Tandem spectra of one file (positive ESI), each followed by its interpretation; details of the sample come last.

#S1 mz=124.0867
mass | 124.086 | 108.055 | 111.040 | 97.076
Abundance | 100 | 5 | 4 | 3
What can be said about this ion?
Likely formula C6H9N3 ([M+H]+, ion C6H10N3+). Estimated probability 0.98. Elutes at 325 s.
Assigned peaks: 124.086: C6H10N3+ (precursor) | 108.055: C5H6N3+ (CH4 lost) | 97.076: C5H9N2+ (HCN lost)
Ranked candidates for C6H9N3 [M+H]+: Ampyzine, CN(C)c1cnccn1: 0.38 | 5-propan-2-yl-1,2,4-triazacyclohexa-3,5,6-triene, CC(C)C1=C=NNC=N1: 0.03 | other: 0.59

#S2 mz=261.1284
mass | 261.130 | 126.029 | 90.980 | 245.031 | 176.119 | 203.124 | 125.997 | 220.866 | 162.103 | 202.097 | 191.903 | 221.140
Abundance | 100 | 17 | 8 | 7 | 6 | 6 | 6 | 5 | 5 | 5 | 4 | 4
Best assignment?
No confident match or formula. Elutes at 554 s.

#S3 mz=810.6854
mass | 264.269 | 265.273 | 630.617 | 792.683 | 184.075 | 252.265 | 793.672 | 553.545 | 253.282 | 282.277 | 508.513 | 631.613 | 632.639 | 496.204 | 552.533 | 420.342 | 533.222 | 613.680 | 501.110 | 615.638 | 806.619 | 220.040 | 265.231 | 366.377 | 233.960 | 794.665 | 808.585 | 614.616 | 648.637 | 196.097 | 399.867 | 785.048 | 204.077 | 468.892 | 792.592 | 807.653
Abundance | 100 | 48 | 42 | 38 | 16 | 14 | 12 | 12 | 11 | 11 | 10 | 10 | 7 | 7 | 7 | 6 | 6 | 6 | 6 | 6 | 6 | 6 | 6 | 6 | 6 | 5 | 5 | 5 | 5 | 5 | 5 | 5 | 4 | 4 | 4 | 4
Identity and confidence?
HexCer 18:1;O2/24:1, C48H91NO8, [M+H]+; hexosylceramide by its class-specific fragments. Elutes at 408 s.
Assigned peaks: 632.639: C42H82NO2+ | 630.617: C42H80NO2+ | 552.533: C35H70NO3+ | 508.513: C33H66NO2+ | 282.277: C18H36NO+ | 264.269: C18H34N+ | 196.097: C10H14NO3+

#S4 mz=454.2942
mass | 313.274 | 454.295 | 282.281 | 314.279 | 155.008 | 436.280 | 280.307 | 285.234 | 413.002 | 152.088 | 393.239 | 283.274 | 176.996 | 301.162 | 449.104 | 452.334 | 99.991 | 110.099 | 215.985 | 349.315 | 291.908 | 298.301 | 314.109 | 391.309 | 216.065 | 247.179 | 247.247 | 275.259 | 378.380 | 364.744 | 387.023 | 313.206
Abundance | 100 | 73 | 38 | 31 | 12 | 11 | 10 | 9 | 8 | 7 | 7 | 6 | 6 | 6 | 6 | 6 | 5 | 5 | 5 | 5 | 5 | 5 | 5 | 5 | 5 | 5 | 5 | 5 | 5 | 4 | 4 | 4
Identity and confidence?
Fragments are those of a lysophosphatidylethanolamine. Mass fits LPE 16:0, C21H44NO7P, as [M+H]+. Elutes at 351 s.
Assigned peaks: 454.295: C21H45NO7P+ (precursor) | 436.280: C21H43NO6P+ (H2O lost) | 393.239: C19H38O6P+ (C2H7NO lost) | 313.274: C19H37O3+ | 282.281: C18H36NO+ | 275.259: C16H35O3+

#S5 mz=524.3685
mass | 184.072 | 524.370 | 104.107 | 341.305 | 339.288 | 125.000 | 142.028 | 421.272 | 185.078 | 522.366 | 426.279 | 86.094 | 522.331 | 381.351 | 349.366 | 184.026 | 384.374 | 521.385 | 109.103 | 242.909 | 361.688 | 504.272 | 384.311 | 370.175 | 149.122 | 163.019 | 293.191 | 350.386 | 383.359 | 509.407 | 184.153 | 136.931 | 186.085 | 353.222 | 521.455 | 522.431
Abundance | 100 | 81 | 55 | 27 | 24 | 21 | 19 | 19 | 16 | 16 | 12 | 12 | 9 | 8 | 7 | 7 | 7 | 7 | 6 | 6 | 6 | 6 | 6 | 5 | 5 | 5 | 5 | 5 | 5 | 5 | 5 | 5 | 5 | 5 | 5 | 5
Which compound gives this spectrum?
Lipid: LPC 18:0 (C26H54NO7P, [M+H]+). The spectrum gives chain length, not branching or attachment site. Elutes at 387 s.
Assigned peaks: 524.370: C26H55NO7P+ (precursor) | 426.279: C23H41NO4P+ (C3H14O3 lost) | 421.272: C21H42O6P+ | 384.311: C22H42NO4+ | 341.305: C21H41O3+ | 339.288: C21H39O3+ | 184.072: C5H15NO4P+ | 125.000: C2H6O4P+ | 104.107: C5H14NO+

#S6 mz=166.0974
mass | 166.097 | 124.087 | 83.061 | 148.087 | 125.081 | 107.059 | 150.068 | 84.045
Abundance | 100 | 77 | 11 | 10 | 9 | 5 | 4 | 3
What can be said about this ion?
Likely formula C8H11N3O ([M+H]+, ion C8H12N3O+). Estimated probability 0.92. Elutes at 537 s.
Assigned peaks: 166.097: C8H12N3O+ (precursor) | 148.087: C8H10N3+ (H2O lost) | 124.087: C6H10N3+ (C2H2O lost) | 107.059: C6H7N2+ (C2H5NO lost) | 84.045: C4H6NO+ (C4H6N2 lost) | 83.061: C4H7N2+ (C4H5NO lost)
Ranked candidates for C8H11N3O [M+H]+: N-(4,6-dimethylpyrimidin-2-yl)acetamide, CC(=O)Nc1nc(C)cc(C)n1: 0.05 | N-(2,5-dimethylpyrimidin-4-yl)acetamide, CC(=O)Nc1nc(C)ncc1C (in silico): 0.05 | other: 0.90

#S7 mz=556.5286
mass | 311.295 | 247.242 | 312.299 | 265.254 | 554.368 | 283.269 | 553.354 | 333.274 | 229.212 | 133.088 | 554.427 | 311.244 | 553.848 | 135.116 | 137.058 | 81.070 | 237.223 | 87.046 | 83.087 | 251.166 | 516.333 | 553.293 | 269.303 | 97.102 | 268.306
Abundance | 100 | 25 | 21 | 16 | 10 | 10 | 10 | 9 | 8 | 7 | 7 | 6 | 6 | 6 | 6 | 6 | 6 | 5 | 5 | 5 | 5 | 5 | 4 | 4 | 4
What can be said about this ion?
Likely formula C34H66O4 ([M+NH4]+, ion C34H70NO4+). Estimated probability 0.92. Elutes at 556 s.
Assigned peaks: 311.295: C20H39O2+ | 265.254: C18H33O+ | 247.242: C18H31+ | 237.223: C16H29O+ | 135.116: C10H15+ | 97.102: C7H13+ | 83.087: C6H11+ | 81.070: C6H9+

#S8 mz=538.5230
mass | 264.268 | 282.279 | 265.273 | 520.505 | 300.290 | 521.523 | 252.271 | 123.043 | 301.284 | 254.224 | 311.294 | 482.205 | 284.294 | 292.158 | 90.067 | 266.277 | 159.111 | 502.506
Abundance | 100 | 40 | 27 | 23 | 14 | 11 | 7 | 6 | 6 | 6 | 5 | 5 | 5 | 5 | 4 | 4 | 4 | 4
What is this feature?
Level 3: Cer 18:1;O2/16:0 | C34H67NO3 | [M+H]+. Elutes at 587 s.
Assigned peaks: 520.505: C34H66NO2+ (H2O lost) | 311.294: C20H39O2+ | 300.290: C18H38NO2+ | 284.294: C18H38NO+ | 282.279: C18H36NO+ | 264.268: C18H34N+ | 123.043: C7H7O2+

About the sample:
MS platform: impact
Study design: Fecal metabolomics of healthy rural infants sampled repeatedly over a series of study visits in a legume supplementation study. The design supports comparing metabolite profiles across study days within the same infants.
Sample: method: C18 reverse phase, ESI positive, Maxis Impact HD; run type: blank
Data set: Malawi Legume Study
